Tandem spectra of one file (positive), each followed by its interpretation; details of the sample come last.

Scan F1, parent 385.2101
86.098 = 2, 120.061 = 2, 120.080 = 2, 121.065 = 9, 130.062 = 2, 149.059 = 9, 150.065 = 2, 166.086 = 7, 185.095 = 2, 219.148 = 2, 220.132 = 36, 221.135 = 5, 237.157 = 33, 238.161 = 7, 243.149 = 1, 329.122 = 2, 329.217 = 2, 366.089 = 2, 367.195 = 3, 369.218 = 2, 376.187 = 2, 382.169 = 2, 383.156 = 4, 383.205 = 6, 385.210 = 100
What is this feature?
Composition C22H29N2O4+; not identified further. tR 3.7 min.
Fragment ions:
385.210 = C22H29N2O4+ (precursor)
243.149 = C15H19N2O+
237.157 = C13H21N2O2+
220.132 = C13H18NO2+
219.148 = C13H19N2O+
185.095 = C13H13O+
166.086 = C9H12NO2+
149.059 = C9H9O2+
121.065 = C8H9O+
120.080 = C8H10N+

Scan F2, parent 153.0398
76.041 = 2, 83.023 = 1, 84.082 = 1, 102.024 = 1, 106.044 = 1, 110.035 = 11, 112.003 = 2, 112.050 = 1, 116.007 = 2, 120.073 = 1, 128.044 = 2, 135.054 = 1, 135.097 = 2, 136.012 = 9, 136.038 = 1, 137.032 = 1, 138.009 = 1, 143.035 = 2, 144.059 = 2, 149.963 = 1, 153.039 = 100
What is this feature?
C5H5N4O2+; most likely C5H4N4O2 as [M+H]+. No structure assigned. tR 0.5 min.
Fragment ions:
153.039 = C5H5N4O2+ (precursor)
110.035 = C4H4N3O+
83.023 = C3H3N2O+
Possible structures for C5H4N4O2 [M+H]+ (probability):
43% Oxypurinol, O=c1nc2[nH][nH]cc-2c(=O)[nH]1
57% other

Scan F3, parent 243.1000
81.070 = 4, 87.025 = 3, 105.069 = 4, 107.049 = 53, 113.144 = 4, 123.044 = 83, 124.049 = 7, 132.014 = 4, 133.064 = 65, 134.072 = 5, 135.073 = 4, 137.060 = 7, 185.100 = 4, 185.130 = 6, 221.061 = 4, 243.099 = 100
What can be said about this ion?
Formula C15H14O3, ion [M+H]+. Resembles Equol (Oc1ccc(C2COc3cc(O)ccc3C2)cc1) but not peak for peak; possibly an isomer. (Phenylpropanoids and polyketides / Isoflavonoids). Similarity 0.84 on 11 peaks. tR 4.5 min.
Fragment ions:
243.099 = C15H15O3+ (precursor)
137.060 = C8H9O2+
133.064 = C9H9O+
123.044 = C7H7O2+
107.049 = C7H7O+
105.069 = C8H9+
81.070 = C6H9+

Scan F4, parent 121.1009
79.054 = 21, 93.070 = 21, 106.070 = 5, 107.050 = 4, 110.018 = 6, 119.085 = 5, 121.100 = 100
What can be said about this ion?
Composition C9H13+; not identified further. tR 2.8 min.
Fragment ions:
121.100 = C9H13+ (precursor)
93.070 = C7H9+
79.054 = C6H7+

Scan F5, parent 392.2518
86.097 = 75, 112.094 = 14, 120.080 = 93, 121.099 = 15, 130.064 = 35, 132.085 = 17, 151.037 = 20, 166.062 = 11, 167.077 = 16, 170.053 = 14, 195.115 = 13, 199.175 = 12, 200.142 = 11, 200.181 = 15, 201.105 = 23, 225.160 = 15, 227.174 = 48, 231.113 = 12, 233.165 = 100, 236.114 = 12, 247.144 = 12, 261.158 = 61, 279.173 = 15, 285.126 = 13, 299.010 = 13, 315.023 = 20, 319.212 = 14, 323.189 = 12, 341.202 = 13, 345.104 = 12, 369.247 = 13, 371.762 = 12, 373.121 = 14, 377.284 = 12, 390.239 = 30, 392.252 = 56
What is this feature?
Composition C21H34N3O4+; not identified further. tR 3.7 min.
Fragment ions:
392.252 = C21H34N3O4+ (precursor)
279.173 = C20H23O+
261.158 = C15H21N2O2+
247.144 = C14H19N2O2+
233.165 = C14H21N2O+
231.113 = C13H15N2O2+
227.174 = C12H23N2O2+
225.160 = C12H21N2O2+
200.142 = C14H18N+
195.115 = C15H15+
130.064 = C9H8N+
120.080 = C8H10N+
86.097 = C5H12N+
Possible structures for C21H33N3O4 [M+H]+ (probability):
5% Ile-Phe-Leu, CCC(C)C(N)C(=O)NC(Cc1ccccc1)C(=O)NC(CC(C)C)C(=O)O
4% Leu-Phe-Leu, CC(C)CC(N)C(=O)NC(Cc1ccccc1)C(=O)NC(CC(C)C)C(=O)O
4% Leu-Phe-Ile, CCC(C)C(NC(=O)C(Cc1ccccc1)NC(=O)C(N)CC(C)C)C(=O)O
4% Ile-Phe-Ile, CCC(C)C(N)C(=O)NC(Cc1ccccc1)C(=O)NC(C(=O)O)C(C)CC
3% Phe-Ile-Leu, CCC(C)C(NC(=O)C(N)Cc1ccccc1)C(=O)NC(CC(C)C)C(=O)O
80% other

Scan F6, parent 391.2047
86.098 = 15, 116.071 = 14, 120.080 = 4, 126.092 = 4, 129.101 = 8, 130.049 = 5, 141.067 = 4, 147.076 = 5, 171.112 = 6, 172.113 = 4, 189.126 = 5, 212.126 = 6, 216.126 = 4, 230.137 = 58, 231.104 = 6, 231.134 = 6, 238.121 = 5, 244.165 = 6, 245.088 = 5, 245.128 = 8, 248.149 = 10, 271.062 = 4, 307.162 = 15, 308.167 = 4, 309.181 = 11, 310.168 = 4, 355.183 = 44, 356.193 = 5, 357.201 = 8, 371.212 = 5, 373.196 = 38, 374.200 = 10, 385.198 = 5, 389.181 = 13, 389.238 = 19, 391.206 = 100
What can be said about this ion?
C17H31N2O8+; most likely C17H30N2O8 as [M+H]+. No structure assigned. Class: Carboxylic acids and derivatives. tR 2.2 min.
Fragment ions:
391.206 = C17H31N2O8+ (precursor)
373.196 = C17H29N2O7+
355.183 = C17H27N2O6+
309.181 = C16H25N2O4+
307.162 = C16H23N2O4+
248.149 = C11H22NO5+
245.128 = C14H17N2O2+
231.134 = C10H19N2O4+
230.137 = C11H20NO4+
212.126 = C11H18NO3+
189.126 = C13H17O+
171.112 = C8H15N2O2+
147.076 = C5H11N2O3+
130.049 = C5H8NO3+
129.101 = C6H13N2O+
120.080 = C8H10N+
116.071 = C5H10NO2+

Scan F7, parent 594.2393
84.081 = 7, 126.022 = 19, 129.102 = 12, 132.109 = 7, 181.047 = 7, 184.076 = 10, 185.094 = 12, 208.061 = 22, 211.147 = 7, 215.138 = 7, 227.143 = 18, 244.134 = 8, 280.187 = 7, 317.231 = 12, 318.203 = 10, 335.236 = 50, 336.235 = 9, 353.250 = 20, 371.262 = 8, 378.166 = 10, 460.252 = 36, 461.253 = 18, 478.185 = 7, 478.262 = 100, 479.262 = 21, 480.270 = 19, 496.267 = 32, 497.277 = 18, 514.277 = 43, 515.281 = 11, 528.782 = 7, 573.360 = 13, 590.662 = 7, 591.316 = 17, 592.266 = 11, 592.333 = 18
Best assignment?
Composition C26H44NO10S2+; not identified further. Class: Steroids and steroid derivatives. tR 3.9 min.
Fragment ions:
514.277 = C26H44NO7S+
478.185 = C24H32NO7S+
461.253 = C23H41O7S+
318.203 = C19H28NO3+
280.187 = C16H26NO3+
211.147 = C16H19+
185.094 = C13H13O+
184.076 = C12H10NO+
181.047 = C9H9O4+
126.022 = C2H8NO3S+
84.081 = C5H10N+

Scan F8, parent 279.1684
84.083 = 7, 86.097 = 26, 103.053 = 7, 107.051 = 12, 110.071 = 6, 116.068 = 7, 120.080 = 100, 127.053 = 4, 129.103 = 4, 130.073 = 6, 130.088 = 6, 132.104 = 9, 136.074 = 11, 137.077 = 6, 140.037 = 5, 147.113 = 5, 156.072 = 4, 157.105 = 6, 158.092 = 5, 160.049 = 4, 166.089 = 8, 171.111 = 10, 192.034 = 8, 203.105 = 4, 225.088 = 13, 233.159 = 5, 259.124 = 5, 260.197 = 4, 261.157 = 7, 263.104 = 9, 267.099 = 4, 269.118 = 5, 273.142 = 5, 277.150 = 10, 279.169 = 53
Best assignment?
C15H23N2O3+; most likely C15H22N2O3 as [M+H]+. No structure assigned. Class: Carboxylic acids and derivatives. tR 2.7 min.
Fragment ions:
279.169 = C15H23N2O3+ (precursor)
261.157 = C15H21N2O2+
203.105 = C13H15O2+
171.111 = C8H15N2O2+
147.113 = C6H15N2O2+
136.074 = C8H10NO+
129.103 = C6H13N2O+
127.053 = C10H7+
120.080 = C8H10N+
103.053 = C8H7+
86.097 = C5H12N+

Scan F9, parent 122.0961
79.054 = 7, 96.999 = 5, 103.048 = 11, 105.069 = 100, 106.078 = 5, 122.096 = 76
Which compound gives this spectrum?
Composition C8H12N+; not identified further. Class: Benzene and substituted derivatives. tR 1.4 min.
Fragment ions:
122.096 = C8H12N+ (precursor)
105.069 = C8H9+
79.054 = C6H7+

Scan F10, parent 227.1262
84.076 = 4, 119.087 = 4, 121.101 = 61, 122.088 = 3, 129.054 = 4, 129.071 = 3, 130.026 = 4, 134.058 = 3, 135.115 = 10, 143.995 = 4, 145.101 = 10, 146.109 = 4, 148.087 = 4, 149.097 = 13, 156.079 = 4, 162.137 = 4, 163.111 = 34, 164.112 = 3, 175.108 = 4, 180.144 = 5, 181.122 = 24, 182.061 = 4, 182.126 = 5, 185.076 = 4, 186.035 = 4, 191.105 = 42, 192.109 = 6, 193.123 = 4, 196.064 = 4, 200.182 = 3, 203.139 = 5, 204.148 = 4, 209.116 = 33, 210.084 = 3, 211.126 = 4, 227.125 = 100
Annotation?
Composition C12H19O4+; not identified further. tR 2.8 min.
Fragment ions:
227.125 = C12H19O4+ (precursor)
209.116 = C12H17O3+
191.105 = C12H15O2+
181.122 = C11H17O2+
163.111 = C11H15O+
145.101 = C11H13+
135.115 = C10H15+
129.054 = C6H9O3+
121.101 = C9H13+

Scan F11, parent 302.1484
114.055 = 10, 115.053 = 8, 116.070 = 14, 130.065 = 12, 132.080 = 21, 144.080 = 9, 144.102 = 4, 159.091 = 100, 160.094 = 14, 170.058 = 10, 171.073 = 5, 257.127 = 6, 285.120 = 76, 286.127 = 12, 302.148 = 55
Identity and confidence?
Level 3: C16H19N3O3 | [M+H]+ | trp-pro or isomer | NC(Cc1c[nH]c2ccccc12)C(=O)N1CCCC1C(=O)O. Belongs to Organic acids and derivatives / Carboxylic acids and derivatives. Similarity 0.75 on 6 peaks. tR 2.7 min.
Fragment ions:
302.148 = C16H20N3O3+ (precursor)
285.120 = C16H17N2O3+
257.127 = C15H17N2O2+
170.058 = C11H8NO+
159.091 = C10H11N2+
144.080 = C10H10N+
132.080 = C9H10N+

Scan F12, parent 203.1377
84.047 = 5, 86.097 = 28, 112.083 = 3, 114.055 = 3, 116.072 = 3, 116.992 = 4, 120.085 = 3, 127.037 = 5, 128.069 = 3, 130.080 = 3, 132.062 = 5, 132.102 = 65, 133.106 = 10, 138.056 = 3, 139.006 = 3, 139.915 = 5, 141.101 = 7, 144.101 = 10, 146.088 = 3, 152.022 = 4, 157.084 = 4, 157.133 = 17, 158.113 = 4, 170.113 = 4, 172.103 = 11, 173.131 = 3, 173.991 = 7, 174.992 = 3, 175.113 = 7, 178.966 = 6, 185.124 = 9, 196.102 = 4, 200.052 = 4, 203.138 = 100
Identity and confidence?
C9H19N2O3+; most likely C9H18N2O3 as [M+H]+. No structure assigned. Class: Carboxylic acids and derivatives. tR 1.4 min.
Fragment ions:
203.138 = C9H19N2O3+ (precursor)
157.133 = C8H17N2O+
157.084 = C8H13O3+
144.101 = C7H14NO2+
141.101 = C7H13N2O+
132.102 = C6H14NO2+
128.069 = C6H10NO2+
114.055 = C5H8NO2+
Possible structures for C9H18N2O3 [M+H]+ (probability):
34% Ala-Leu, CC(C)CC(NC(=O)C(C)N)C(=O)O
15% Ala-Ile, CCC(C)C(NC(=O)C(C)N)C(=O)O
3% 2-(3-aminopropanoylamino)-3-methylpentanoic acid, CCC(C)C(NC(=O)CCN)C(=O)O
48% other

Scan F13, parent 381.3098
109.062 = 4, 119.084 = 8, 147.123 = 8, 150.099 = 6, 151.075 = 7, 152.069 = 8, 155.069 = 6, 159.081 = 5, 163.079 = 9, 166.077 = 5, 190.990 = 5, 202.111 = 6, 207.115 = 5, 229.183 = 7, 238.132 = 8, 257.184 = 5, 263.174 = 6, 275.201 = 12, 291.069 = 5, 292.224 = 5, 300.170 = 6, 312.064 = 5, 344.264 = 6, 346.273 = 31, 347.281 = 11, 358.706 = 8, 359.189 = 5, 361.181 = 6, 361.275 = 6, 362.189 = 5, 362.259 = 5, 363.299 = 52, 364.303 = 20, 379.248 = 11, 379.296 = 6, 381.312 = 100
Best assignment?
Best ion formula, uncertain: C22H41N2O3+. tR 5.6 min.
Fragment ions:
381.312 = C22H41N2O3+ (precursor)
363.299 = C22H39N2O2+
346.273 = C22H36NO2+
292.224 = C18H30NO2+
257.184 = C13H25N2O3+
207.115 = C16H15+
155.069 = C8H11O3+
152.069 = C8H10NO2+
151.075 = C9H11O2+
119.084 = C9H11+

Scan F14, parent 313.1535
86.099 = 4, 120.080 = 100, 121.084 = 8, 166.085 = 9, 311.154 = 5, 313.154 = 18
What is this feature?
Phe-Phe, NC(Cc1ccccc1)C(=O)NC(Cc1ccccc1)C(=O)O or a close isomer (C18H20N2O3, [M+H]+). Class: Carboxylic acids and derivatives. tR 3.0 min.
Fragment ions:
313.154 = C18H21N2O3+ (precursor)
166.085 = C9H12NO2+
120.080 = C8H10N+
Possible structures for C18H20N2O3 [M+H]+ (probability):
91% Phe-Phe, NC(Cc1ccccc1)C(=O)NC(Cc1ccccc1)C(=O)O
9% other

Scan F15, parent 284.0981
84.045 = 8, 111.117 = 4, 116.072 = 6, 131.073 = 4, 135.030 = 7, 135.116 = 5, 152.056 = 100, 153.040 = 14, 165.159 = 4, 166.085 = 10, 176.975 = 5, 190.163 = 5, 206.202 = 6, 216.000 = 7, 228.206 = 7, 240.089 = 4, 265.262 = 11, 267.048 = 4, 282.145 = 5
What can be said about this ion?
C10H14N5O5+; most likely C10H13N5O5 as [M+H]+. No structure assigned. Class: Purine nucleosides. tR 1.1 min.
Fragment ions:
153.040 = C5H5N4O2+
152.056 = C5H6N5O+
135.030 = C5H3N4O+
84.045 = C4H6NO+
Possible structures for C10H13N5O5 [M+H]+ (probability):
13% Guanosine, Nc1nc2c(ncn2C2OC(CO)C(O)C2O)c(=O)[nH]1
4% Crotonoside, Nc1nc(O)nc2c1ncn2C1OC(CO)C(O)C1O
83% other

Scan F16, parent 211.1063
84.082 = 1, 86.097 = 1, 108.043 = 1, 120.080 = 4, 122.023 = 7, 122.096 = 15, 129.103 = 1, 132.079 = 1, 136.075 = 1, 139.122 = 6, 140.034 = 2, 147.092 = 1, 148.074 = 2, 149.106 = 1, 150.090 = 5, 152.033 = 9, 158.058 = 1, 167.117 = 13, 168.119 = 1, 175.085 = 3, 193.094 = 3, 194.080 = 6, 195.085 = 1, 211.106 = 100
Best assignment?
C10H15N2O3+; most likely C10H14N2O3 as [M+H]+. No structure assigned. tR 2.2 min.
Fragment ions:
211.106 = C10H15N2O3+ (precursor)
194.080 = C10H12NO3+
175.085 = C10H11N2O+
167.117 = C9H15N2O+
152.033 = C7H6NO3+
150.090 = C9H12NO+
149.106 = C9H13N2+
148.074 = C9H10NO+
147.092 = C9H11N2+
140.034 = C6H6NO3+
139.122 = C8H15N2+
136.075 = C8H10NO+
132.079 = C9H10N+
122.096 = C8H12N+
122.023 = C6H4NO2+
120.080 = C8H10N+
108.043 = C6H6NO+
86.097 = C5H12N+
Possible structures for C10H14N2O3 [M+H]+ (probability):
17% NCCCCn1c(C=O)ccc1C(=O)O (in silico)
83% other

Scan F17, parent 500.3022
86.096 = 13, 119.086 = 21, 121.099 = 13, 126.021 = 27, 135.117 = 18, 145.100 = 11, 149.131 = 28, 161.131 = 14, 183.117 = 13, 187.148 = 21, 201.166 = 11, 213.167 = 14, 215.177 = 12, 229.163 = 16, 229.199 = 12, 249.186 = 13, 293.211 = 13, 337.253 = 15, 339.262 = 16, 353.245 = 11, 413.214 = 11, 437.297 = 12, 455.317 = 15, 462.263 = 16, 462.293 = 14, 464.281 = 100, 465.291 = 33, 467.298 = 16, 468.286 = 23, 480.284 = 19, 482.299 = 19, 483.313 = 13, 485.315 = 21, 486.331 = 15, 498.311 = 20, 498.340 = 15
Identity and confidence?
Composition C26H46NO6S+; not identified further. Class: Steroids and steroid derivatives. tR 4.7 min.
Fragment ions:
464.281 = C26H42NO4S+
353.245 = C24H33O2+
249.186 = C13H29O2S+
229.199 = C14H29S+
215.177 = C16H23+
213.167 = C13H25S+
201.166 = C12H25S+
187.148 = C14H19+
183.117 = C14H15+
161.131 = C12H17+
149.131 = C11H17+
145.100 = C11H13+
135.117 = C10H15+
126.021 = C2H8NO3S+
121.099 = C9H13+
119.086 = C9H11+
86.096 = C5H12N+

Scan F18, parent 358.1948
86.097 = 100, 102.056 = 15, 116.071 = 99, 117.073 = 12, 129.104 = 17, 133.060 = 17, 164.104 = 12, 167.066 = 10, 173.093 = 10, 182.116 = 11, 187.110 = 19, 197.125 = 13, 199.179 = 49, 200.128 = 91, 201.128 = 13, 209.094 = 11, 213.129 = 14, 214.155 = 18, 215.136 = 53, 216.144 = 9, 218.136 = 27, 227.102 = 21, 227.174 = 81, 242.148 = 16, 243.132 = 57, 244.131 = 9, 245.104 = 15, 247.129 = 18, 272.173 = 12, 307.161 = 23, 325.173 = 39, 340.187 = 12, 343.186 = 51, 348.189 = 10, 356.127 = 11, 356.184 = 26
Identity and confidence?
C16H28N3O6+; most likely C16H27N3O6 as [M+H]+. No structure assigned. tR 2.2 min.
Fragment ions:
340.187 = C16H26N3O5+
247.129 = C10H19N2O5+
244.131 = C15H18NO2+
243.132 = C11H19N2O4+
242.148 = C11H20N3O3+
227.174 = C12H23N2O2+
227.102 = C10H15N2O4+
218.136 = C10H20NO4+
200.128 = C10H18NO3+
199.179 = C11H23N2O+
187.110 = C13H15O+
182.116 = C10H16NO2+
167.066 = C4H11N2O5+
133.060 = C4H9N2O3+
86.097 = C5H12N+

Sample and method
Sample origin: Mus musculus
Mass spectrometer: maXis
Preparation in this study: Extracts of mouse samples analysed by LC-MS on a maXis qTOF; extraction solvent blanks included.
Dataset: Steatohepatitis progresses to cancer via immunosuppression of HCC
